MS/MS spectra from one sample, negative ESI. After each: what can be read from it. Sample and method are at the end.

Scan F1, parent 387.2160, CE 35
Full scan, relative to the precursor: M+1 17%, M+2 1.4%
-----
57.078 / 15,
89.024 / 31,
113.096 / 36,
121.101 / 21,
139.112 / 34,
153.128 / 38,
155.071 / 19,
160.837 / 18,
163.112 / 20,
175.148 / 78 C13H19-,
179.107 / 139 C11H15O2-,
193.083 / 19,
203.180 / 33,
219.138 / 90 C14H19O2-,
230.091 / 350 C12H15NaO3-•,
257.226 / 168 C19H29-,
268.113 / 17,
270.124 / 25,
287.274 / 19,
301.216 / 292 C20H29O2-,
319.205 / 36,
319.227 / 1000 C20H31O3-,
341.208 / 299 C20H30NaO3-,
345.299 / 17,
355.255 / 18,
387.214 / 173 precursor
-----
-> Composition C21H32NaO5-; not identified further. This ion alone may not settle the call. (p = 0.97). tR 10.6 min.

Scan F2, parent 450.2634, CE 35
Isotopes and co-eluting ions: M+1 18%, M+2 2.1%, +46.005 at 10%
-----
78.959 / 13,
140.011 / 12,
214.048 / 21,
253.216 / 1000 C16H29O2-,
282.251 / 11,
450.261 / 122 precursor
-----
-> Fragments are those of a lysophosphatidylethanolamine. Mass fits LPE 16:1, C21H42NO7P, as [M-H]-. tR 10.6 min.

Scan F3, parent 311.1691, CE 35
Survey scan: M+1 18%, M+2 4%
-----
79.957 / 5,
170.004 / 13,
183.011 / 379 C8H7O3S-,
184.019 / 35,
197.027 / 21 C9H9O3S-,
198.035 / 7,
239.073 / 5,
311.167 / 1000 precursor
-----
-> Composition C17H27O3S-; not identified further. Likely class: Benzene and substituted derivatives. (p = 1.00). tR 10.6 min.

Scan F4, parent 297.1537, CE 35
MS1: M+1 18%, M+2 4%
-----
79.957 / 6,
119.050 / 6,
170.004 / 12,
183.011 / 429 C8H7O3S-,
184.019 / 41,
185.117 / 83 C10H17O3-,
197.027 / 21 C9H9O3S-,
198.035 / 10,
279.232 / 15,
297.152 / 1000 precursor
-----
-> Composition C16H25O3S-; not identified further. Likely class: Benzene and substituted derivatives. (p = 1.00). tR 10.6 min.

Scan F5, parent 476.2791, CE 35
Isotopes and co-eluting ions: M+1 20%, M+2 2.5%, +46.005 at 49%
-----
78.958 / 12,
140.011 / 10,
214.048 / 28,
279.232 / 1000 C18H31O2-,
430.302 / 25,
476.277 / 149 precursor
-----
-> Level 3: LPE 18:2 | C23H44NO7P | [M-H]-. tR 10.6 min.

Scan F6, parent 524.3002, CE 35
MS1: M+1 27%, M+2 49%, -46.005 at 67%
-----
78.959 / 202 O3P-,
96.969 / 20,
140.011 / 17,
152.995 / 1000 C3H6O5P-,
171.006 / 26 C3H8O6P-,
214.048 / 18,
229.195 / 10,
283.242 / 83,
283.263 / 27 C18H35O2-,
327.232 / 178,
437.266 / 420 C21H42O7P-,
464.314 / 18,
524.295 / 229 precursor
-----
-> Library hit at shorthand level: LPS 18:0 | C24H48NO9P | [M-H]-. The spectrum gives chain length, not branching or attachment site. Belongs to lysophosphatidylserine. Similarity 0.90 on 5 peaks. tR 10.7 min.

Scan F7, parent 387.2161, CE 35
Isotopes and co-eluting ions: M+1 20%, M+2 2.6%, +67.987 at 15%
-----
61.093 / 70,
70.956 / 71,
89.023 / 84 C3H5O3-,
106.852 / 71,
107.899 / 77,
111.972 / 66,
115.039 / 791 C5H7O3-,
182.050 / 76,
203.179 / 247 C15H23-,
257.212 / 117,
257.225 / 391 C19H29-,
284.894 / 79,
301.216 / 790 C20H29O2-,
319.227 / 1000 C20H31O3-,
341.107 / 116,
341.209 / 128 C20H30NaO3-,
387.214 / 471 precursor
-----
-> Composition C21H32NaO5-; not identified further. This ion alone may not settle the call. (p = 0.96). tR 10.7 min.

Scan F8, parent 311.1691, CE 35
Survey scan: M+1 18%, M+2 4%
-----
79.957 / 5,
119.050 / 5,
170.003 / 13,
183.011 / 383 C8H7O3S-,
184.019 / 36,
197.027 / 20 C9H9O3S-,
198.035 / 9,
225.058 / 5,
239.073 / 5,
311.167 / 1000 precursor
-----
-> Composition C17H27O3S-; not identified further. Likely class: Benzene and substituted derivatives. (p = 1.00). tR 10.7 min.

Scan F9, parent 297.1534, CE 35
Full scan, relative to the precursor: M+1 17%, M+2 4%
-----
79.957 / 6,
119.050 / 5,
170.004 / 12,
183.011 / 432 C8H7O3S-,
184.019 / 41,
185.117 / 10,
197.027 / 20 C9H9O3S-,
198.035 / 10,
225.058 / 5,
297.152 / 1000 precursor
-----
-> Likely formula C16H26O3S ([M-H]-, ion C16H25O3S-). Likely class: Benzene and substituted derivatives. (p = 1.00). tR 10.7 min.
Ranked candidates for C16H26O3S [M-H]-: 4-decan-3-ylbenzenesulfonic acid, CCCCCCCC(CC)c1ccc(S(=O)(=O)O)cc1 (0.19); 4-decan-2-ylbenzenesulfonic acid, CCCCCCCCC(C)c1ccc(S(=O)(=O)O)cc1 (0.07); 4-decylbenzenesulfonic acid, CCCCCCCCCCc1ccc(S(=O)(=O)O)cc1 (0.05); 4-decan-5-ylbenzenesulfonic acid, CCCCCC(CCCC)c1ccc(S(=O)(=O)O)cc1 (0.04); C10-LAS, CCCCCCC(CCC)c1ccc(S(=O)(=O)O)cc1 (0.04); something else (0.61)

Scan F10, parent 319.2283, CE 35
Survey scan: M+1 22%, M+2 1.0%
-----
50.997 / 17,
71.013 / 28,
83.050 / 12,
97.065 / 14,
113.096 / 65 C7H13O-,
115.039 / 1000 C5H7O3-,
121.101 / 17,
129.055 / 43 C6H9O3-,
136.893 / 20,
163.148 / 27,
175.148 / 56 C13H19-,
177.164 / 33,
179.107 / 55 C11H15O2-,
200.206 / 15,
203.180 / 304 C15H23-,
219.137 / 48 C14H19O2-,
220.192 / 15,
221.176 / 19,
257.226 / 640 C19H29-,
275.237 / 24,
283.205 / 15,
289.135 / 18,
301.216 / 544 C20H29O2-,
316.343 / 17,
319.227 / 688 precursor
-----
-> Composition C20H31O3-; not identified further. (p = 1.00). tR 10.7 min.

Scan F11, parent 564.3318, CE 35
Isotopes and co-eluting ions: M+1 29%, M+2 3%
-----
56.034 / 13,
78.959 / 23,
152.995 / 12,
242.079 / 22,
279.232 / 1000 C18H31O2-,
504.308 / 469 C25H47NO7P-,
564.328 / 13 precursor
-----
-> [M+HCOO]- of LPC 18:2, C26H50NO7P (rule-based lipid annotation). tR 10.7 min.

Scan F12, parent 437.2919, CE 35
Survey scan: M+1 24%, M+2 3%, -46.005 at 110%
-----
78.958 / 10,
152.995 / 22,
329.283 / 11,
345.278 / 29,
347.293 / 13,
369.211 / 11,
376.328 / 10,
391.284 / 1000 C24H39O4-
-----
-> Composition C25H41O6-; not identified further. Likely class: Steroids and steroid derivatives. (p = 1.00). tR 10.7 min.

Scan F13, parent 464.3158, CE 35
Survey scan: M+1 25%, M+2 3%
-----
78.959 / 329 O3P-,
122.001 / 17 C2H5NO3P-,
134.985 / 5,
140.011 / 207 C2H7NO4P-,
152.995 / 30 C3H6O5P-,
166.027 / 8,
196.037 / 307 C5H11NO5P-,
265.253 / 21 C18H33O-,
267.235 / 8,
267.268 / 260 C18H35O-,
403.260 / 46 C21H40O5P-,
464.313 / 1000 precursor
-----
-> Composition C23H47NO6P-; not identified further. Likely class: Glycerophospholipids. (p = 1.00). tR 10.8 min.

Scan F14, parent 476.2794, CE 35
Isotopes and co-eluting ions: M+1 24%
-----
78.959 / 12,
140.011 / 12,
214.048 / 24,
279.232 / 1000 C18H31O2-,
476.277 / 153 precursor
-----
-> Likely formula C23H44NO7P ([M-H]-, ion C23H43NO7P-). Likely class: Glycerophospholipids. (p = 1.00). tR 10.8 min.

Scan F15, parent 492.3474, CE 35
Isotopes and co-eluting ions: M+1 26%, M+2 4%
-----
78.958 / 274 O3P-,
122.001 / 13 C2H5NO3P-,
140.011 / 184 C2H7NO4P-,
152.995 / 25 C3H6O5P-,
166.027 / 7,
196.037 / 291 C5H11NO5P-,
293.284 / 15 C20H37O-,
295.227 / 5,
295.299 / 215 C20H39O-,
431.291 / 35 C23H44O5P-,
492.344 / 1000 precursor
-----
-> Composition C25H51NO6P-; not identified further. Likely class: Glycerophospholipids. (p = 1.00). tR 10.8 min.

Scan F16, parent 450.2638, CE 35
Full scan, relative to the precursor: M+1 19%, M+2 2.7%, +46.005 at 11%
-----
78.958 / 44 O3P-,
140.011 / 28,
152.995 / 11,
196.037 / 84 C5H11NO5P-,
214.048 / 17,
253.216 / 1000 C16H29O2-,
282.251 / 20,
450.261 / 268 precursor
-----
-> [M-H]- of LPE 16:1, C21H42NO7P (rule-based lipid annotation). Double-bond position and branching are not determined. tR 10.8 min.

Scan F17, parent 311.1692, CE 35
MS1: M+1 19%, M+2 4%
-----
170.003 / 13,
183.011 / 377 C8H7O3S-,
184.019 / 33,
197.027 / 20 C9H9O3S-,
198.035 / 8,
225.058 / 6,
239.074 / 5,
311.167 / 1000 precursor
-----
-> Composition C17H27O3S-; not identified further. Likely class: Benzene and substituted derivatives. (p = 1.00). tR 10.8 min.

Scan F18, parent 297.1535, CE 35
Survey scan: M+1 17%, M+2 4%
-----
79.957 / 6,
119.050 / 6,
170.004 / 11,
183.011 / 422 C8H7O3S-,
184.019 / 37,
197.027 / 19 C9H9O3S-,
198.035 / 10,
297.152 / 1000 precursor
-----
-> Likely formula C16H26O3S ([M-H]-, ion C16H25O3S-). Likely class: Benzene and substituted derivatives. (p = 1.00). tR 10.8 min.
Ranked candidates for C16H26O3S [M-H]-: 4-decan-3-ylbenzenesulfonic acid, CCCCCCCC(CC)c1ccc(S(=O)(=O)O)cc1 (0.19); 4-decan-2-ylbenzenesulfonic acid, CCCCCCCCC(C)c1ccc(S(=O)(=O)O)cc1 (0.07); 4-decylbenzenesulfonic acid, CCCCCCCCCCc1ccc(S(=O)(=O)O)cc1 (0.05); 4-decan-5-ylbenzenesulfonic acid, CCCCCC(CCCC)c1ccc(S(=O)(=O)O)cc1 (0.04); C10-LAS, CCCCCCC(CCC)c1ccc(S(=O)(=O)O)cc1 (0.04); something else (0.61)

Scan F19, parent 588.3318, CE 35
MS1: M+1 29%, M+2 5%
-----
78.959 / 53 O3P-,
152.995 / 28,
168.042 / 32,
205.195 / 22,
224.068 / 125 C7H15NO5P-,
242.079 / 38,
259.242 / 79 C19H31-,
303.232 / 774 C20H31O2-,
528.307 / 1000 C27H47NO7P-,
588.327 / 13 precursor
-----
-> [M+HCOO]- of LPC 20:4, C28H50NO7P (rule-based lipid annotation). tR 10.8 min.

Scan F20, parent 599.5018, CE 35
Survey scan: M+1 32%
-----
61.988 / 491,
84.045 / 14,
152.995 / 27,
241.011 / 22,
253.252 / 10,
281.247 / 13,
283.263 / 58 C18H35O2-,
299.258 / 1000 C18H35O3-,
300.261 / 14,
340.284 / 27,
341.287 / 36,
553.501 / 72
-----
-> The ion is best explained as C34H67N2O6-. tR 10.8 min.

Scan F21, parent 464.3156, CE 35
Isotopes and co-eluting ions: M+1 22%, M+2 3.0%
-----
78.958 / 319 O3P-,
122.000 / 16 C2H5NO3P-,
140.011 / 209 C2H7NO4P-,
152.995 / 28 C3H6O5P-,
196.037 / 306 C5H11NO5P-,
265.252 / 23 C18H33O-,
267.232 / 172 C17H31O2-,
267.268 / 241 C18H35O-,
403.260 / 39 C21H40O5P-,
464.313 / 1000 precursor
-----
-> Composition C23H47NO6P-; not identified further. Likely class: Glycerophospholipids. (p = 1.00). tR 10.9 min.

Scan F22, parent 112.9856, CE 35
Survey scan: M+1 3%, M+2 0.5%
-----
55.076 / 74,
68.995 / 1000 CF3-,
84.990 / 125 CF3O-,
112.985 / 136 precursor
-----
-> Likely formula C2HF3O2 ([M-H]-, ion C2F3O2-). Likely class: Carboxylic acids and derivatives. (p = 0.95). tR 10.9 min.
Ranked candidates for C2HF3O2 [M-H]-: Trifluoroacetic acid, O=C(O)C(F)(F)F (0.41); 2,2-difluoro-2-hydroxyacetyl fluoride, O=C(F)C(O)(F)F (0.19); difluoromethyl carbonofluoridate, O=C(F)OC(F)F (0.03); something else (0.37)

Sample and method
Species: Homo sapiens
Instrument: Thermo Fusion Tribrid Orbitrap
Material: colon biopsy
Clinical group: ulcerative colitis
Treatment: before FMT-AID
Sample: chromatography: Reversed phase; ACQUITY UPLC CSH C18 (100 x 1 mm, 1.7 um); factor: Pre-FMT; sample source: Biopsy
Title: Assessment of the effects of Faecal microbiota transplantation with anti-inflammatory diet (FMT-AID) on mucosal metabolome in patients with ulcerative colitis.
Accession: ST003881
